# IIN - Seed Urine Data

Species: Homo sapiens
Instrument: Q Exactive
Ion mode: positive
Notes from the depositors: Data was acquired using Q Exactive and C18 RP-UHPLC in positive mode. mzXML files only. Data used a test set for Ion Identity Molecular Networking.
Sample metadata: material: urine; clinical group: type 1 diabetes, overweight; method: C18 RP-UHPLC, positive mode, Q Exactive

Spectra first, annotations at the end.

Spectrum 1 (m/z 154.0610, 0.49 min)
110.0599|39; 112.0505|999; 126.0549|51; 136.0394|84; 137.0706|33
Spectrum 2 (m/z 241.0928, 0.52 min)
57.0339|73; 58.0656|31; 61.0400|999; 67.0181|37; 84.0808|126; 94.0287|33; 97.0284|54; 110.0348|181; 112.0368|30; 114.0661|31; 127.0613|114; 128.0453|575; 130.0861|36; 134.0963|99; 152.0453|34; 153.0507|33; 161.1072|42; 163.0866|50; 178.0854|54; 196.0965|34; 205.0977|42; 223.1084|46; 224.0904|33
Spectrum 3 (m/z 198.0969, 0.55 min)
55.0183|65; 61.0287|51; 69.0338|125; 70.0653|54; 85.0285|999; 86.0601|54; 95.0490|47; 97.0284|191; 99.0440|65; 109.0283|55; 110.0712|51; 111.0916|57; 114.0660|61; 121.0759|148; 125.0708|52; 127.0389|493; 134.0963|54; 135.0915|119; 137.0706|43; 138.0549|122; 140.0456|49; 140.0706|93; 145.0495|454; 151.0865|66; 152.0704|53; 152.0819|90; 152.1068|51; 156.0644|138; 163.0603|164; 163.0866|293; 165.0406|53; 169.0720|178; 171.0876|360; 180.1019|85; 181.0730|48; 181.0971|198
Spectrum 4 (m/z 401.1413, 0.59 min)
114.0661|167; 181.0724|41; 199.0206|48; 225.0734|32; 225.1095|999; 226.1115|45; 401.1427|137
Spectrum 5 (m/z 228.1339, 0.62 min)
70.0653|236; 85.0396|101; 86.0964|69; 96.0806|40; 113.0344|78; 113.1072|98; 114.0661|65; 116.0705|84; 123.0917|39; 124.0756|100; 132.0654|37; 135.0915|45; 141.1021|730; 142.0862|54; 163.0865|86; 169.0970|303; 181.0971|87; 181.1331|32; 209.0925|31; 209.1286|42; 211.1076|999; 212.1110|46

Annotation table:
1 (154.0610): Ion C6H8N3O2+, likely [M+H]+ of C6H7N3O2; structure open.
Structure candidates for C6H7N3O2 [M+H]+, most likely first: N-(2-oxo-1H-pyrimidin-6-yl)acetamide, CC(=O)Nc1ccnc(=O)[nH]1 48% | not listed 52%
Annotated peaks: 112.0505: C4H6N3O+
2 (241.0928): Ion formula C9H13N4O4+; adduct and structure open.
Annotated peaks: 57.0339: C3H5O+ | 84.0808: C5H10N+ | 97.0284: C5H5O2+ | 110.0348: C4H4N3O+ | 127.0613: C4H7N4O+ | 128.0453: C4H6N3O2+
3 (198.0969): Ion formula C6H16NO6+; adduct and structure open.
Annotated peaks: 55.0183: C3H3O+ | 61.0287: C2H5O2+ | 69.0338: C4H5O+ | 70.0653: C4H8N+ | 85.0285: C4H5O2+ | 86.0601: C4H8NO+ | 97.0284: C5H5O2+ | 99.0440: C5H7O2+ | 109.0283: C6H5O2+ | 127.0389: C6H7O3+ | 145.0495: C6H9O4+ | 163.0603: C6H11O5+
4 (401.1413): Ion C16H26NaO10+, likely [M+Na]+ of C16H26O10; structure open.
Annotated peaks: 199.0206: C6H8NaO6+ | 225.1095: C10H18NaO4+ | 401.1427: C16H26NaO10+ (precursor)
5 (228.1339): Ion C10H18N3O3+, likely [M+H]+ of C10H17N3O3; structure open. Likely class: Carboxylic acids and derivatives.
Structure candidates for C10H17N3O3 [M+H]+, most likely first: Cordycedipeptide A, CCC(C)C1NC(=O)C(CC(N)=O)NC1=O 39% | CC(C)CC1NC(=O)C(CC(N)=O)NC1=O 20% | not listed 41%
Annotated peaks: 70.0653: C4H8N+ | 85.0396: C3H5N2O+ | 86.0964: C5H12N+ | 96.0806: C6H10N+ | 113.0344: C4H5N2O2+ | 113.1072: C6H13N2+ | 114.0661: C4H8N3O+ | 116.0705: C5H10NO2+ | 124.0756: C7H10NO+ | 135.0915: C8H11N2+ | 141.1021: C7H13N2O+ | 142.0862: C7H12NO2+ | 163.0865: C9H11N2O+ | 169.0970: C8H13N2O2+ | 181.0971: C9H13N2O2+ | 211.1076: C10H15N2O3+
